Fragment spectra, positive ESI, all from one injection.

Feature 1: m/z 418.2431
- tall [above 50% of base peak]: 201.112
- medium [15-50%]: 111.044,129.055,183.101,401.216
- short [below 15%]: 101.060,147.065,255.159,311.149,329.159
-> Ion formula C20H36NO8+; adduct and structure open. Confidence 1.00. RT 0.3 min.
Annotated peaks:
- 401.216: C20H33O8+ (loss of NH3)
- 329.159: C16H25O7+ (loss of C4H11NO)
- 255.159: C14H23O4+
- 201.112: C10H17O4+
- 183.101: C10H15O3+
- 147.065: C6H11O4+
- 129.055: C6H9O3+
- 111.044: C6H7O2+
- 101.060: C5H9O2+

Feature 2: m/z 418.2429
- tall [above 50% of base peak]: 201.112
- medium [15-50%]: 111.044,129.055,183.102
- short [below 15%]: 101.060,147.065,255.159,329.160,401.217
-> Ion formula C20H36NO8+; adduct and structure open. Confidence 1.00. RT 1.7 min.
Annotated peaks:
- 401.217: C20H33O8+ (loss of NH3)
- 329.160: C16H25O7+ (loss of C4H11NO)
- 255.159: C14H23O4+
- 201.112: C10H17O4+
- 183.102: C10H15O3+
- 147.065: C6H11O4+
- 129.055: C6H9O3+
- 111.044: C6H7O2+
- 101.060: C5H9O2+

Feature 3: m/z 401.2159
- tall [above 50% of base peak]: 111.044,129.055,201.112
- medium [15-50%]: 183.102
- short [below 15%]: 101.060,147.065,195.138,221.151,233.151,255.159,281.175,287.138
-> Ion formula C20H33O8+; adduct and structure open. Class: Carboxylic acids and derivatives. Confidence 1.00. RT 7.6 min.
Annotated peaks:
- 281.175: C16H25O4+
- 255.159: C14H23O4+
- 201.112: C10H17O4+
- 195.138: C12H19O2+
- 183.102: C10H15O3+
- 147.065: C6H11O4+
- 129.055: C6H9O3+
- 111.044: C6H7O2+
- 101.060: C5H9O2+

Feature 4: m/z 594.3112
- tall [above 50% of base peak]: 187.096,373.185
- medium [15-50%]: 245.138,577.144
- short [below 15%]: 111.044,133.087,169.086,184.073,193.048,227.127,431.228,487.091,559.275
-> Likely formula C27H44O13 ([M+NH4]+, ion C27H48NO13+). Confidence 0.98. RT 8.4 min.
Annotated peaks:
- 559.275: C27H43O12+ (loss of H2O + NH3)
- 431.228: C21H35O9+
- 373.185: C18H29O8+
- 245.138: C12H21O5+
- 227.127: C12H19O4+
- 187.096: C9H15O4+
- 169.086: C9H13O3+
- 111.044: C6H7O2+

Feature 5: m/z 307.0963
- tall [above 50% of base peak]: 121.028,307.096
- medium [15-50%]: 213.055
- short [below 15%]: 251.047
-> Likely formula C19H14O4 ([M+H]+, ion C19H15O4+). Class: Benzene and substituted derivatives. Confidence 0.92. RT 8.6 min.
Ranked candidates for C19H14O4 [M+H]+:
- 16% O=C(c1ccc(O)cc1)c1ccc(O)cc1-c1ccc(O)cc1
- 4% [4-(4-hydroxyphenoxy)phenyl]-(4-hydroxyphenyl)methanone, O=C(c1ccc(O)cc1)c1ccc(Oc2ccc(O)cc2)cc1
- 80% other
Annotated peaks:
- 307.096: C19H15O4+ precursor
- 213.055: C13H9O3+ (loss of C6H6O)
- 121.028: C7H5O2+

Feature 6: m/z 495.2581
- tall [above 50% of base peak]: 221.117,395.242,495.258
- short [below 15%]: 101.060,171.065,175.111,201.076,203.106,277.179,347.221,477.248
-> The ion is best explained as C26H39O9+. RT 8.9 min.
Annotated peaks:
- 495.258: C26H39O9+ precursor
- 477.248: C26H37O8+ (loss of H2O)
- 395.242: C22H35O6+
- 347.221: C21H31O4+
- 277.179: C17H25O3+
- 221.117: C13H17O3+
- 203.106: C13H15O2+
- 201.076: C9H13O5+
- 175.111: C12H15O+
- 171.065: C8H11O4+
- 101.060: C5H9O2+

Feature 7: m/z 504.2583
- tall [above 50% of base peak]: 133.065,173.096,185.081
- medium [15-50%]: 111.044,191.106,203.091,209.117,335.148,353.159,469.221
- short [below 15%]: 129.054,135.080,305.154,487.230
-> Likely formula C27H34O8 ([M+NH4]+, ion C27H38NO8+). Confidence 0.98. RT 9.4 min.
Ranked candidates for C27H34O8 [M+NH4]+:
- 18% CC(C)(c1ccc(OCC(O)COC(=O)CCCCC(=O)O)cc1)c1ccc(OCC2CO2)cc1 (in silico)
- 82% other
Annotated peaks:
- 487.230: C27H35O8+ (loss of NH3)
- 469.221: C27H33O7+ (loss of H2O + NH3)
- 353.159: C18H25O7+
- 335.148: C18H23O6+
- 209.117: C12H17O3+
- 203.091: C9H15O5+
- 191.106: C12H15O2+
- 185.081: C9H13O4+
- 173.096: C12H13O+
- 135.080: C9H11O+
- 133.065: C9H9O+
- 129.054: C6H9O3+
- 111.044: C6H7O2+

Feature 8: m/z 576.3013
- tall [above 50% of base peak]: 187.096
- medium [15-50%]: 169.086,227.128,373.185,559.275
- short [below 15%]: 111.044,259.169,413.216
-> Likely formula C27H42O12 ([M+NH4]+, ion C27H46NO12+). Confidence 0.91. RT 10.1 min.
Annotated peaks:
- 559.275: C27H43O12+ (loss of NH3)
- 413.216: C21H33O8+
- 373.185: C18H29O8+
- 259.169: C17H23O2+
- 227.128: C12H19O4+
- 187.096: C9H15O4+
- 169.086: C9H13O3+
- 111.044: C6H7O2+

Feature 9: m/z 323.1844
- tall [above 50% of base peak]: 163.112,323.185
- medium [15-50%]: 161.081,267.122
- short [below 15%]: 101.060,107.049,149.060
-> Tentative composition C18H27O5+. Confidence 0.60. RT 10.6 min.
Ranked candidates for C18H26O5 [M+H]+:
- 14% CC(C)(C)c1cc(CCC(=O)OCC2(CO)COC2)ccc1O (in silico)
- 86% other
Annotated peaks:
- 323.185: C18H27O5+ precursor
- 267.122: C14H19O5+ (loss of C4H8)
- 163.112: C11H15O+
- 161.081: C7H13O4+
- 149.060: C9H9O2+
- 107.049: C7H7O+
- 101.060: C5H9O2+

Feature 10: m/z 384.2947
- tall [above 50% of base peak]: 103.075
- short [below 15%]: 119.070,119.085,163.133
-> Likely formula C18H38O7 ([M+NH4]+, ion C18H42NO7+). Class: Organooxygen compounds. Confidence 0.98. RT 11.5 min.
Ranked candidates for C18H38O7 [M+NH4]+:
- 19% CCCCOCCOCCOCOCOCCOCCOCCCC (in silico)
- 81% other
Annotated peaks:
- 163.133: C8H19O3+
- 119.085: C9H11+
- 119.070: C5H11O3+
- 103.075: C5H11O2+

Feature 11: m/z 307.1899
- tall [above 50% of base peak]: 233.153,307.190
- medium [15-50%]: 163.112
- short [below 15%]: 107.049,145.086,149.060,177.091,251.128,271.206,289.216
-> Ion formula C18H27O4+; adduct and structure open. Confidence 0.94. RT 12.0 min.
Annotated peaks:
- 307.190: C18H27O4+ precursor
- 251.128: C14H19O4+ (loss of C4H8)
- 233.153: C15H21O2+ (loss of C3H6O2)
- 177.091: C11H13O2+
- 163.112: C11H15O+
- 149.060: C9H9O2+
- 145.086: C7H13O3+
- 107.049: C7H7O+

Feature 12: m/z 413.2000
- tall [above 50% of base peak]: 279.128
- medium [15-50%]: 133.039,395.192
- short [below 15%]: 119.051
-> Formula C27H25FN2O ([M+H]+), rings plus double bonds: 16. No structure assigned. RT 12.5 min.
Annotated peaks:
- 395.192: C27H24FN2+ (loss of H2O)
- 279.128: C18H16FN2+
- 133.039: C7H5N2O+

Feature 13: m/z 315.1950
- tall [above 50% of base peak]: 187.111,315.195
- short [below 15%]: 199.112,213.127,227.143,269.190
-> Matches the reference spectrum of 1,4a-dimethyl-9-oxo-7-propan-2-yl-3,4,10,10a-tetrahydro-2H-phenanthrene-1-carboxylic acid. Formula C20H26O3, ion [M+H]+, structure CC(C)c1ccc2c(c1)C(=O)CC1C(C)(C(=O)O)CCCC21C. RT 12.8 min.
Annotated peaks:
- 315.195: C20H27O3+ precursor
- 269.190: C19H25O+ (loss of CH2O2)
- 227.143: C16H19O+ (loss of C4H8O2)
- 213.127: C15H17O+
- 199.112: C14H15O+
- 187.111: C13H15O+

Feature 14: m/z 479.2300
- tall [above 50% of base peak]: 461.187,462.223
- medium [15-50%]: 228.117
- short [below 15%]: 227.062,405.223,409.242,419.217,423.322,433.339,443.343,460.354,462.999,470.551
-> No confident match or formula. RT 12.9 min.

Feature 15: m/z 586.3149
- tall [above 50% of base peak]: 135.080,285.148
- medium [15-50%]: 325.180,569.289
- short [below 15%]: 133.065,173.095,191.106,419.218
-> Ion formula C36H44NO6+; adduct and structure open. Confidence 0.98. RT 13.7 min.
Annotated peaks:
- 569.289: C36H41O6+ (loss of NH3)
- 325.180: C21H25O3+
- 285.148: C18H21O3+
- 191.106: C12H15O2+
- 173.095: C12H13O+
- 135.080: C9H11O+
- 133.065: C9H9O+

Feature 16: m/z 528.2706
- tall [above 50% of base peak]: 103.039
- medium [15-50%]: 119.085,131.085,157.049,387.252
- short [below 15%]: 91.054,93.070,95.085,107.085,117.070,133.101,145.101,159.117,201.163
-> Ion formula C26H43NO8P+; adduct and structure open. Confidence 0.92. RT 14.3 min.
Annotated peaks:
- 387.252: C24H35O4+
- 201.163: C15H21+
- 159.117: C12H15+
- 157.049: C7H9O4+
- 145.101: C11H13+
- 133.101: C10H13+
- 131.085: C10H11+
- 119.085: C9H11+
- 117.070: C9H9+
- 107.085: C8H11+
- 103.039: C4H7O3+
- 95.085: C7H11+
- 93.070: C7H9+
- 91.054: C7H7+

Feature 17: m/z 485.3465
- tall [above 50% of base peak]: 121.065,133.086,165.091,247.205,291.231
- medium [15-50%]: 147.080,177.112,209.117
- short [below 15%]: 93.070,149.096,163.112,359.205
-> Likely formula C27H48O7 ([M+H]+, ion C27H49O7+). Class: Phenol ethers. Confidence 0.98. RT 15.2 min.
Ranked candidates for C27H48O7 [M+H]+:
- 44% CCCCCCCCCc1ccc(OCCOCCOCCOCCOCCOCCO)cc1
- 11% CCCCCCC(C)(C)c1ccc(OCCOCCOCCOCCOCCOCCO)cc1
- 9% CCCCCCCCCc1ccccc1OCCOCCOCCOCCOCCOCCO
- 5% CCC(C)CCC(CC)c1ccc(OCCOCCOCCOCCOCCOCCO)cc1
- 31% other
Annotated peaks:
- 359.205: C18H31O7+
- 291.231: C19H31O2+
- 247.205: C17H27O+
- 209.117: C12H17O3+
- 165.091: C10H13O2+
- 163.112: C11H15O+
- 149.096: C10H13O+
- 147.080: C10H11O+
- 121.065: C8H9O+
- 93.070: C7H9+

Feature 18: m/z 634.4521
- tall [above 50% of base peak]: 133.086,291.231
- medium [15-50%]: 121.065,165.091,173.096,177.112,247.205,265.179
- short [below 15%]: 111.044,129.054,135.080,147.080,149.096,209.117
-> Nonoxynol-9, CCCCCCCCCc1ccc(OCCOCCOCCOCCOCCOCCOCCOCCOCCO)cc1 or a close isomer (C33H60O10, [M+NH4]+). Confidence 0.95. RT 15.4 min.
Ranked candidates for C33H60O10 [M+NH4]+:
- 40% Nonoxynol-9, CCCCCCCCCc1ccc(OCCOCCOCCOCCOCCOCCOCCOCCOCCO)cc1
- 7% CCC(C)CCC(CC)c1ccc(OCCOCCOCCOCCOCCOCCOCCOCCOCCO)cc1
- 6% CCC(C)CC(C)(CC)c1ccc(OCCOCCOCCOCCOCCOCCOCCOCCOCCO)cc1
- 5% CCCCCCC(C)(C)c1ccc(OCCOCCOCCOCCOCCOCCOCCOCCOCCO)cc1
- 42% other
Annotated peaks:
- 291.231: C19H31O2+
- 265.179: C16H25O3+
- 247.205: C17H27O+
- 209.117: C12H17O3+
- 177.112: C8H17O4+
- 173.096: C12H13O+
- 165.091: C10H13O2+
- 149.096: C10H13O+
- 147.080: C10H11O+
- 135.080: C9H11O+
- 133.086: C6H13O3+
- 129.054: C6H9O3+
- 121.065: C8H9O+
- 111.044: C6H7O2+

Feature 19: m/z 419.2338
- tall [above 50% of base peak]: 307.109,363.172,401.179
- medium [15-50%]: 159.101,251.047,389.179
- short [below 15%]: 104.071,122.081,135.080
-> Likely formula C24H35O4P ([M+H]+, ion C24H36O4P+). Class: Organic phosphoric acids and derivatives. Confidence 0.95. RT 15.9 min.
Ranked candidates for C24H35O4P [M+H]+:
- 7% CC(C)(C)c1ccc(OP(=O)(O)Oc2ccccc2C(C)(C)C)c(C(C)(C)C)c1
- 6% CCCCOP(=O)(Oc1ccc(C(C)(C)C)cc1)Oc1ccc(C(C)(C)C)cc1 (in silico)
- 87% other
Annotated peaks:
- 363.172: C20H28O4P+ (loss of C4H8)
- 307.109: C16H20O4P+
- 251.047: C12H12O4P+
- 135.080: C9H11O+

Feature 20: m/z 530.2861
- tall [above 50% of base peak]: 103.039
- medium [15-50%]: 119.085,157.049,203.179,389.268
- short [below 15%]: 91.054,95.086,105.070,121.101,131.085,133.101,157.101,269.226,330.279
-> Ion formula C26H45NO8P+; adduct and structure open. Class: Glycerophospholipids. Confidence 0.98. RT 16.0 min.
Annotated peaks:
- 389.268: C24H37O4+
- 330.279: C22H36NO+
- 269.226: C20H29+
- 203.179: C15H23+
- 157.101: C12H13+
- 157.049: C7H9O4+
- 133.101: C10H13+
- 131.085: C10H11+
- 121.101: C9H13+
- 119.085: C9H11+
- 105.070: C8H9+
- 103.039: C4H7O3+
- 95.086: C7H11+
- 91.054: C7H7+

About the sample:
Species: Homo sapiens
Acquired on: LTQ Orbitrap Velos
Preparation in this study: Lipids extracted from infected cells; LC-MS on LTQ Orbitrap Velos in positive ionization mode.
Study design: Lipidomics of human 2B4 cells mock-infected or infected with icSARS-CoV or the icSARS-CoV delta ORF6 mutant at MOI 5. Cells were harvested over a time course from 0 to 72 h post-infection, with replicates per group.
Sample: material: cells; treatment: icSARS-CoV delta ORF6 mutant infection; time: 12 h post-infection; strain: 2B4; dose: MOI 5; method: lipidomics, positive ionization, LTQ Orbitrap Velos
Study: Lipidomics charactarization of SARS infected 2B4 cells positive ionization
Tags: proteomics
